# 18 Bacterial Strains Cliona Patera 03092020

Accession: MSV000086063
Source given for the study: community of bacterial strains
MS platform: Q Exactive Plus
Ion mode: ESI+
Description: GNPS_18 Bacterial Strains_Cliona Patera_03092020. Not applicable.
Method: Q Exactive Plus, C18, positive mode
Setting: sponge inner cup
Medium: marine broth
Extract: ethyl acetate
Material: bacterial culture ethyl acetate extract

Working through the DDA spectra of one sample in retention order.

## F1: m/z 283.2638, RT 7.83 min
55.0547; 56 "C4H7+"
57.0703; 63 "C4H9+"
69.0701; 100 "C5H9+"
81.0701; 51 "C6H9+"
83.0857; 80 "C6H11+"
89.0600; 36
95.0859; 46 "C7H11+"
97.1015; 65 "C7H13+"
248.2460; 47
266.2567; 33
Assignment: The ion is C18H35O2+. (p = 1.00)

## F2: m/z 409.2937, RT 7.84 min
67.0545; 8 "C5H7+"
69.0701; 7 "C5H9+"
81.0701; 15 "C6H9+"
83.0858; 7 "C6H11+"
95.0859; 15 "C7H11+"
97.1015; 5 "C7H13+"
109.1014; 10 "C8H13+"
121.1016; 6
373.3108; 7
409.2929; 100 "C24H41O5+ (precursor)"
Assignment: The ion is C24H41O5+. (p = 0.99)

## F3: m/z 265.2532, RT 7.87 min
55.0547; 41 "C4H7+"
69.0702; 79 "C5H9+"
81.0702; 54 "C6H9+"
83.0858; 71 "C6H11+"
95.0859; 68 "C7H11+"
97.1016; 58 "C7H13+"
109.1015; 37 "C8H13+"
135.1172; 38 "C10H15+"
247.2430; 43 "C18H31+"
265.2533; 100 "C18H33O+ (precursor)"
Assignment: The ion is C18H33O+. Class: Fatty Acyls. (p = 1.00)

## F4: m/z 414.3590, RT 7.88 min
67.0545; 38 "C5H7+"
81.0702; 77 "C6H9+"
83.0858; 36 "C6H11+"
95.0859; 100 "C7H11+"
109.1015; 63 "C8H13+"
119.0860; 63 "C9H11+"
123.1172; 39 "C9H15+"
319.3014; 44 "C22H39O+"
347.2961; 57 "C23H39O2+"
365.3065; 69 "C23H41O3+"
Assignment: Likely formula C24H44O4 ([M+NH4]+, ion C24H48NO4+). (p = 0.98)

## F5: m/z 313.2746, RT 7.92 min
57.0703; 90 "C4H9+"
67.0545; 40 "C5H7+"
69.0701; 95 "C5H9+"
71.0857; 47 "C5H11+"
81.0701; 85 "C6H9+"
83.0857; 94 "C6H11+"
85.0650; 48 "C5H9O+"
95.0858; 100 "C7H11+"
97.1015; 79 "C7H13+"
109.1014; 69 "C8H13+"
Assignment: The ion is C19H37O3+. (p = 1.00)

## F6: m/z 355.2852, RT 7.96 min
69.0701; 43 "C5H9+"
81.0700; 44 "C6H9+"
83.0857; 36 "C6H11+"
93.0702; 38 "C7H9+"
95.0858; 51 "C7H11+"
97.1015; 33 "C7H13+"
121.1014; 55
135.1171; 35 "C10H15+"
305.2484; 100 "C20H33O2+"
341.2698; 40
Assignment: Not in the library, but it fragments like Rangiformic acid (CCCCCCCCCCCCCCC(C(=O)OC)C(CC(=O)O)C(=O)O) offset by -31.9898 = -O2. So [M+H]+ of C21H38O4. The scaffold is a hypothesis.

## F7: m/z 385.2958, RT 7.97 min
67.0545; 33 "C5H7+"
81.0701; 56 "C6H9+"
95.0859; 65 "C7H11+"
109.1014; 38 "C8H13+"
111.0443; 71 "C6H7O2+"
265.2530; 39 "C18H33O+"
293.2484; 48 "C19H33O2+"
303.2329; 41 "C20H31O2+"
321.2436; 100 "C20H33O3+"
339.2539; 55 "C20H35O4+"
Assignment: The ion is C22H41O5+. (p = 0.99)

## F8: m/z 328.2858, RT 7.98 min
55.0547; 40 "C4H7+"
57.0703; 50 "C4H9+"
69.0702; 90 "C5H9+"
81.0701; 36 "C6H9+"
83.0857; 80 "C6H11+"
95.0859; 41 "C7H11+"
97.1016; 67 "C7H13+"
247.2428; 36 "C18H31+"
265.2533; 37 "C18H33O+"
282.2800; 100 "C18H36NO+"
Assignment: Likely formula C19H37NO3 ([M+H]+, ion C19H38NO3+). (p = 0.90)

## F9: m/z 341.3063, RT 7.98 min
55.0547; 45 "C4H7+"
57.0703; 80 "C4H9+"
67.0545; 45 "C5H7+"
69.0701; 100 "C5H9+"
81.0701; 82 "C6H9+"
83.0857; 88 "C6H11+"
95.0859; 90 "C7H11+"
97.1016; 89 "C7H13+"
109.1015; 55 "C8H13+"
111.1171; 41 "C8H15+"
Assignment: The ion is C21H41O3+. (p = 1.00)

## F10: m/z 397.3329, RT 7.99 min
67.0546; 43 "C5H7+"
69.0702; 40 "C5H9+"
81.0702; 79 "C6H9+"
83.0858; 32 "C6H11+"
93.0703; 36 "C7H9+"
95.0860; 80 "C7H11+"
109.1016; 52 "C8H13+"
121.1016; 43
135.1172; 34 "C10H15+"
333.2805; 100
Assignment: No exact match. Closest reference: FA 22:1 ([M+H]+ 339.3258), shifted by +58.0055 (+C2H2O2). That gives C24H44O4 ([M+H]+). The scaffold is a hypothesis.

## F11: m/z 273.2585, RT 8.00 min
69.0702; 27 "C5H9+"
81.0702; 29 "C6H9+"
95.0860; 29 "C7H11+"
107.0859; 27 "C8H11+"
109.1016; 29 "C8H13+"
121.1016; 21
149.1332; 37 "C11H17+"
163.1488; 100 "C12H19+"
191.1801; 19 "C14H23+"
273.2569; 34 "C20H33+ (precursor)"
Assignment: The ion is C20H33+. (p = 1.00)

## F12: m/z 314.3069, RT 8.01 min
55.0548; 48 "C4H7+"
57.0704; 83 "C4H9+"
69.0703; 100 "C5H9+"
71.0859; 43 "C5H11+"
81.0702; 56 "C6H9+"
83.0859; 97 "C6H11+"
95.0860; 57 "C7H11+"
97.1017; 81 "C7H13+"
109.1016; 42 "C8H13+"
296.2963; 82 "C19H38NO+"
Assignment: The ion is C19H40NO2+. (p = 1.00)

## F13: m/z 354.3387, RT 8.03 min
55.0548; 45 "C4H7+"
57.0705; 46 "C4H9+"
67.0547; 53 "C5H7+"
69.0703; 89 "C5H9+"
71.0860; 37 "C5H11+"
81.0703; 94 "C6H9+"
83.0860; 77 "C6H11+"
95.0861; 100 "C7H11+"
97.1018; 70 "C7H13+"
109.1018; 50 "C8H13+"
Assignment: The ion is C22H44NO2+. (p = 1.00)

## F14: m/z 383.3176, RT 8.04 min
67.0547; 65 "C5H7+"
69.0703; 73 "C5H9+"
81.0703; 90 "C6H9+"
83.0860; 65 "C6H11+"
93.0705; 53 "C7H9+"
95.0861; 100 "C7H11+"
109.1017; 55 "C8H13+"
121.1018; 68
347.2964; 66
351.2914; 79 "C22H39O3+"
Assignment: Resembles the [M+H-H2O]+ spectrum of FA 18:1;O methyl ester (m/z 295.2632); the precursor differs by +C4H8O2. Ion formula C23H43O4+. The link is tentative.

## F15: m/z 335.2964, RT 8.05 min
55.0548; 23 "C4H7+"
67.0547; 66 "C5H7+"
69.0703; 38 "C5H9+"
81.0703; 88 "C6H9+"
83.0860; 26 "C6H11+"
95.0861; 100 "C7H11+"
109.1017; 51 "C8H13+"
121.1018; 22
123.1174; 21 "C9H15+"
335.2968; 53 "C22H39O2+ (precursor)"
Assignment: The ion is C22H39O2+. (p = 1.00)

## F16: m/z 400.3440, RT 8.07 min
67.0546; 14 "C5H7+"
69.0701; 11 "C5H9+"
81.0702; 29 "C6H9+"
83.0857; 12 "C6H11+"
95.0859; 32 "C7H11+"
109.1015; 21 "C8H13+"
305.2847; 10 "C21H37O+"
323.2960; 52 "C21H39O2+"
333.2801; 17 "C22H37O2+"
351.2910; 100 "C22H39O3+"
Assignment: Likely formula C23H42O4 ([M+NH4]+, ion C23H46NO4+). (p = 0.99)

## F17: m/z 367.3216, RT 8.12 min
57.0703; 16 "C4H9+"
67.0544; 18 "C5H7+"
69.0701; 21 "C5H9+"
81.0700; 37 "C6H9+"
83.0856; 19 "C6H11+"
95.0858; 39 "C7H11+"
97.1015; 16 "C7H13+"
109.1013; 26 "C8H13+"
331.3002; 14 "C23H39O+"
349.3110; 100 "C23H41O2+"
Assignment: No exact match. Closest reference: FA 22:1 ([M+H]+ 339.3258), shifted by +27.9949 (+CO). So [M+H]+ of C23H42O3. The formula is firmer than the structure.

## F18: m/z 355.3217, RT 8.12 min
55.0546; 53 "C4H7+"
57.0703; 46 "C4H9+"
67.0545; 39 "C5H7+"
69.0701; 100 "C5H9+"
81.0700; 74 "C6H9+"
83.0857; 79 "C6H11+"
95.0858; 76 "C7H11+"
97.1015; 75 "C7H13+"
109.1014; 48 "C8H13+"
111.1170; 38 "C8H15+"
Assignment: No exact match. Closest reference: FA 22:1 ([M+H]+ 339.3258), shifted by +15.9949 (+O). Ion C22H43O3+, neutral C22H42O3. Most simply an extra oxygen (hydroxylated or oxidized form), position undetermined. The formula is firmer than the structure.

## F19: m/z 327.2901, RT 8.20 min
57.0702; 58 "C4H9+"
67.0544; 48 "C5H7+"
69.0700; 95 "C5H9+"
81.0700; 88 "C6H9+"
83.0856; 72 "C6H11+"
89.0598; 49
95.0857; 100 "C7H11+"
97.1014; 67 "C7H13+"
109.1013; 59 "C8H13+"
123.1169; 41 "C9H15+"
Assignment: The ion is C20H39O3+. (p = 0.99)

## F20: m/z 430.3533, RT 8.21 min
67.0545; 42 "C5H7+"
69.0700; 33 "C5H9+"
81.0700; 85 "C6H9+"
83.0856; 39 "C6H11+"
95.0858; 100 "C7H11+"
109.1014; 65 "C8H13+"
123.1171; 30 "C9H15+"
331.2639; 67 "C22H35O2+"
335.2949; 36 "C22H39O2+"
349.2743; 68 "C22H37O3+"
Assignment: The ion is C24H48NO5+. (p = 1.00)

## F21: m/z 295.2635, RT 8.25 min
55.0545; 48 "C4H7+"
57.0702; 48 "C4H9+"
67.0544; 35 "C5H7+"
69.0700; 100 "C5H9+"
81.0699; 80 "C6H9+"
83.0855; 76 "C6H11+"
95.0857; 88 "C7H11+"
97.1014; 69 "C7H13+"
109.1012; 51 "C8H13+"
123.1169; 31 "C9H15+"
Assignment: The ion is C19H35O2+. (p = 1.00)

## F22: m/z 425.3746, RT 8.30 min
57.0702; 3
70.0652; 37 "C4H8N+"
71.0856; 4
81.0699; 5 "C6H9+"
91.0544; 4 "C7H7+"
95.0857; 3 "C7H11+"
115.0867; 100 "C5H11N2O+"
133.1012; 12 "C10H13+"
389.3499; 3
407.3633; 5 "C25H47N2O2+"
Assignment: Level 3: related to FA 16:1 amide of ornithine, with +C4H8 (+56.0626 Da). Likely C25H48N2O3, observed as [M+H]+. Suggests C4H8 more (longer chain). The formula is firmer than the structure.

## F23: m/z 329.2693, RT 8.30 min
69.0700; 69 "C5H9+"
81.0699; 94 "C6H9+"
83.0856; 69 "C6H11+"
95.0857; 100 "C7H11+"
109.1012; 58 "C8H13+"
121.1013; 62
135.1169; 57 "C10H15+"
219.2112; 75 "C16H27+"
237.2215; 58 "C16H29O+"
315.2536; 76 "C18H35O4+"
Assignment: Likely formula C19H36O4 ([M+H]+, ion C19H37O4+). (p = 0.99)

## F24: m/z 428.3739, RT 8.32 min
57.0703; 30 "C4H9+"
67.0544; 45 "C5H7+"
81.0700; 85 "C6H9+"
83.0857; 34 "C6H11+"
95.0857; 100 "C7H11+"
109.1013; 79 "C8H13+"
123.1169; 40 "C9H15+"
333.3157; 40 "C23H41O+"
361.3101; 40 "C24H41O2+"
379.3208; 32 "C24H43O3+"
Assignment: The ion is C25H50NO4+. (p = 1.00)

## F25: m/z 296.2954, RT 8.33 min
55.0546; 47 "C4H7+"
57.0702; 68 "C4H9+"
69.0700; 100 "C5H9+"
71.0857; 41 "C5H11+"
81.0700; 41 "C6H9+"
83.0856; 88 "C6H11+"
95.0857; 50 "C7H11+"
97.1014; 71 "C7H13+"
261.2581; 38 "C19H33+"
296.2955; 77 "C19H38NO+ (precursor)"
Assignment: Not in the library, but it fragments like FA 22:1 amide offset by -42.0470 = -C3H6. So [M+H]+ of C19H37NO. Most simply C3H6 fewer (shorter chain), position undetermined.

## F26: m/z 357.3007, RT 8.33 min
67.0545; 46 "C5H7+"
69.0701; 61 "C5H9+"
81.0701; 82 "C6H9+"
83.0857; 61 "C6H11+"
95.0858; 100 "C7H11+"
97.1015; 47 "C7H13+"
109.1014; 55 "C8H13+"
121.1014; 52
135.1171; 44 "C10H15+"
261.2583; 42 "C19H33+"
Assignment: Lipid MG 18:1 (C21H40O4, [M+H]+); chains and positions are not fixed. (p = 0.95)

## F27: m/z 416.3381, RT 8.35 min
81.0701; 33 "C6H9+"
95.0858; 44 "C7H11+"
109.1014; 23 "C8H13+"
111.0443; 45 "C6H7O2+"
119.0858; 32 "C9H11+"
279.2690; 24 "C19H35O+"
307.2640; 37 "C20H35O2+"
317.2487; 42 "C21H33O2+"
335.2593; 100 "C21H35O3+"
353.2697; 92 "C21H37O4+"
Assignment: Likely formula C23H42O5 ([M+NH4]+, ion C23H46NO5+). (p = 0.98)

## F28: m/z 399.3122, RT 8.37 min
67.0546; 40 "C5H7+"
81.0702; 57 "C6H9+"
95.0860; 73 "C7H11+"
109.1016; 40 "C8H13+"
111.0445; 67 "C6H7O2+"
121.1016; 32
307.2644; 47 "C20H35O2+"
317.2495; 41
335.2596; 100 "C21H35O3+"
353.2705; 42 "C21H37O4+"
Assignment: Likely formula C23H42O5 ([M+H]+, ion C23H43O5+). (p = 0.91).
Chance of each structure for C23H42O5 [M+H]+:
  CCCCCCCCCCCCCCCC1(OC)C=CC(CC(=O)OC)OO1: 0.43
  something else: 0.57

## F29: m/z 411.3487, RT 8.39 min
67.0546; 56 "C5H7+"
69.0703; 52 "C5H9+"
81.0702; 94 "C6H9+"
83.0859; 50 "C6H11+"
93.0704; 45 "C7H9+"
95.0860; 93 "C7H11+"
107.0861; 41 "C8H11+"
109.1016; 64 "C8H13+"
121.1016; 53
347.2963; 100 "C23H39O2+"
Assignment: The ion is C25H47O4+. (p = 0.99)

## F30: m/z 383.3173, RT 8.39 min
69.0703; 28 "C5H9+"
81.0703; 26 "C6H9+"
83.0859; 24 "C6H11+"
95.0860; 30 "C7H11+"
97.1017; 17 "C7H13+"
109.1016; 21 "C8H13+"
121.1017; 16
305.2853; 32
333.2806; 100 "C22H37O2+"
383.3153; 29 "C23H43O4+ (precursor)"
Assignment: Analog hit: FA 18:1;O methyl ester | [M+H-H2O]+ | delta +88.0524 | +C4H8O2. Ion formula C23H43O4+. Treat the relationship as a lead only.
